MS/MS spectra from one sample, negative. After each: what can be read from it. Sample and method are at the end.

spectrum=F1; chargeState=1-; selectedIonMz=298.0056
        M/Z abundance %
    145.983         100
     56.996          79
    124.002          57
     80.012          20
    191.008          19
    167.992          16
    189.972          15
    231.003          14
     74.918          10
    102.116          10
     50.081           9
Not annotated. Retention 1026 s. CE 30.

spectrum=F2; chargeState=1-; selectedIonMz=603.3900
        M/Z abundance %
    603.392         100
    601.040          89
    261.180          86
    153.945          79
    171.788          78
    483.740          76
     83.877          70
No confident match or formula. Retention 945 s. CE 30.

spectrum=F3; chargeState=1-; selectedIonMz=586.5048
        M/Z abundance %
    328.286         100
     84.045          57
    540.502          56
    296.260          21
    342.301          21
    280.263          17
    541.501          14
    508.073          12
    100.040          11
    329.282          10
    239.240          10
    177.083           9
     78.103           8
Ion formula C34H68NO6-; adduct and structure open. Class: Sphingolipids. Retention 915 s. CE 30.

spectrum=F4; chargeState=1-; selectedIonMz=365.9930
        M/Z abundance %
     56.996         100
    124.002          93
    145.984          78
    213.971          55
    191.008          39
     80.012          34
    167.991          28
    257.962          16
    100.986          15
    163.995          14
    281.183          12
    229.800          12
Not annotated. Retention 1079 s. CE 30.

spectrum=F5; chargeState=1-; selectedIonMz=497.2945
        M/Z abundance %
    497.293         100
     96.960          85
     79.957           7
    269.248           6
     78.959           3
Ion C27H45O6S-, likely [M-H]- of C27H46O6S; structure open. Class: Steroids and steroid derivatives. Retention 1086 s. CE 30.
Chance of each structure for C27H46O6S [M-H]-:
  C=C(C)CCCC(COS(=O)(=O)O)C1CCC2C3CCC4C(O)C(O)CCC4(C)C3CCC12C: 14%
  CC(C)C(CCC(C)C1CCC2C3C(O)C=C4CC(O)CCC4(C)C3CCC12C)OS(=O)(=O)O (in silico): 3%
  something else: 83%

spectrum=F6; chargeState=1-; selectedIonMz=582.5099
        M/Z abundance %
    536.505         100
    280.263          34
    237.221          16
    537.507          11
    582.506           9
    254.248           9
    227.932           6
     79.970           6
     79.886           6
Assigned ions: 536.505 C34H66NO3-, 280.263 C18H34NO-, 254.248 C16H32NO-. Ion formula C35H68NO5-; adduct and structure open. Class: Sphingolipids. Retention 877 s. CE 30.

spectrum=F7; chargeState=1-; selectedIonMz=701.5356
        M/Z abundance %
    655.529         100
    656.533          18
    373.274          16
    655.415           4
Main product ions: 655.529 C42H71O5-, 373.274 C24H37O3-. Ion formula C43H73O7-; adduct and structure open. Class: Steroids and steroid derivatives. Retention 915 s. CE 30.

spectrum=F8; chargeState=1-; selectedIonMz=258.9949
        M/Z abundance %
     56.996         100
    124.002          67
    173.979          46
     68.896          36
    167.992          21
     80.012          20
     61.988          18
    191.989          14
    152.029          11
Unknown. Retention 1080 s. CE 30.

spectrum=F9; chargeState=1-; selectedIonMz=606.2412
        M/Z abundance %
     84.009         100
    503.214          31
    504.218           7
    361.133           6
Unassigned. Retention 893 s. CE 30.

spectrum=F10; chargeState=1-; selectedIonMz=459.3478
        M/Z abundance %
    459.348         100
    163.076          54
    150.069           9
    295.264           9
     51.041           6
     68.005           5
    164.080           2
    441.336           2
Peaks explained: 295.264 C19H35O2-, 163.076 C10H11O2-. Ion C29H47O4-, likely [M-H]- of C29H48O4; structure open. Class: Prenol lipids. Retention 921 s. CE 30.
Chance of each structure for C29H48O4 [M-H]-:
  13'-carboxy-alpha-tocopherol, Cc1c(C)c2c(c(C)c1O)CCC(C)(CCCC(C)CCCC(C)CCCC(C)C(=O)O)O2: 51%
  Cc1c(C)c2c(c(C)c1O)CCC(C)(CCCC(C)CCCC(CCCC(C)C)C(=O)O)O2 (in silico): 3%
  something else: 46%

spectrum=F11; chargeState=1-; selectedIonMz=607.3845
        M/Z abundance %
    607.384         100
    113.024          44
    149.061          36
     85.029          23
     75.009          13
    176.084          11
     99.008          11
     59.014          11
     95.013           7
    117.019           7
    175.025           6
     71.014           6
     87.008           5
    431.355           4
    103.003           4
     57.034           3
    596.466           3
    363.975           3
Ion C34H55O9-, likely [M-H]- of C34H56O9; structure open. Retention 885 s. CE 30.

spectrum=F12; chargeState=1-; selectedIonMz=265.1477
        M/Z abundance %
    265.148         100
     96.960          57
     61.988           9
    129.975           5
Ion formula C12H25O4S-; adduct and structure open. Class: Organic sulfuric acids and derivatives. Retention 1082 s. CE 30.

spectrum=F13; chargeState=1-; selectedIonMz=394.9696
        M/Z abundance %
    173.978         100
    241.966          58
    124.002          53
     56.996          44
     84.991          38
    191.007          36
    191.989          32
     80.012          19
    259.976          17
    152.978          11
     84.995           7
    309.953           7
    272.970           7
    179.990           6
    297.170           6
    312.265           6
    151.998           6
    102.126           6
Unassigned. Retention 1081 s. CE 30.

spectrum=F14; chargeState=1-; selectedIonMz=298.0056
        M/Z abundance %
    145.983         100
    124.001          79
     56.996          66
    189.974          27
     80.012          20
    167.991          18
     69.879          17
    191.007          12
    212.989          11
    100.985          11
Unknown. Retention 1056 s. CE 30.

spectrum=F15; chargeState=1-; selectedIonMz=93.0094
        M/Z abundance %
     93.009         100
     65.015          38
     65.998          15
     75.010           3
Ion C4HN2O-, likely [M-H]- of C4H2N2O; structure open. Retention 1083 s. CE 30.

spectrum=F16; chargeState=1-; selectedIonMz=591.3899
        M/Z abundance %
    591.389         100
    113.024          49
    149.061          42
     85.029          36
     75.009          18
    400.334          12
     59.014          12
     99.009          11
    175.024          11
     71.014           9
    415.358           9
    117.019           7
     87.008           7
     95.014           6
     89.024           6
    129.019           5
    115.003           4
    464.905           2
Main product ions: 149.061 C9H9O2-, 113.024 C5H5O3-, 85.029 C4H5O2-, 75.009 C2H3O3-. Ion C34H55O8-, likely [M-H]- of C34H56O8; structure open. Class: Prenol lipids. Retention 966 s. CE 30.
Chance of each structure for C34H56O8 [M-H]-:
  Cc1c(OC2OC(C(=O)O)C(O)C(O)C2O)cc2c(c1C)OC(C)(CCCC(C)CCCC(C)CCCC(C)C)CC2 (in silico): 15%
  something else: 85%

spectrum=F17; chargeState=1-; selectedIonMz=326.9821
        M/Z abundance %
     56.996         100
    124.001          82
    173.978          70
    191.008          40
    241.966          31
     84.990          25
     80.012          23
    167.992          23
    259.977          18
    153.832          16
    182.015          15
No confident match or formula. Retention 1065 s. CE 30.

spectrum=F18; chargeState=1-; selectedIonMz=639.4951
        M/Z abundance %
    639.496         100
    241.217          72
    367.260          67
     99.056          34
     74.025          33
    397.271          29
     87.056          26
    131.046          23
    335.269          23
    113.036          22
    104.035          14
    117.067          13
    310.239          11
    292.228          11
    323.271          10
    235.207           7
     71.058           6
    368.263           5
Fragments: 397.271 C21H37N2O5-, 367.260 C20H35N2O4-, 241.217 C15H29O2-, 99.056 C4H7N2O-, 87.056 C3H7N2O-, 74.025 C2H4NO2-. Ion formula C36H67N2O7-; adduct and structure open. Class: Carboxylic acids and derivatives. Retention 878 s. CE 30.

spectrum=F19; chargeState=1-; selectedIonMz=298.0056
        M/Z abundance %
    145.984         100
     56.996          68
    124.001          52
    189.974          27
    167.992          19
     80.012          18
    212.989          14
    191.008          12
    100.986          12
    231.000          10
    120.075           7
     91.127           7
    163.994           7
No annotation. Retention 1071 s. CE 30.

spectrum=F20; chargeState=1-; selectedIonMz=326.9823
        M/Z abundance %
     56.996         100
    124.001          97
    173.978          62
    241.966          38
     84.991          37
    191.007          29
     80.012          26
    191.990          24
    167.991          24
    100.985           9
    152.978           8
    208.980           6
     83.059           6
No confident match or formula. Retention 1081 s. CE 30.

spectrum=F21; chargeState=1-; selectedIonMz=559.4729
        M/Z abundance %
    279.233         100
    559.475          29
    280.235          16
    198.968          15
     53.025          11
Ion formula C36H63O4-; adduct and structure open. Retention 888 s. CE 30.

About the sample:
Acquired on: Thermo Scientific Q Exactive Plus
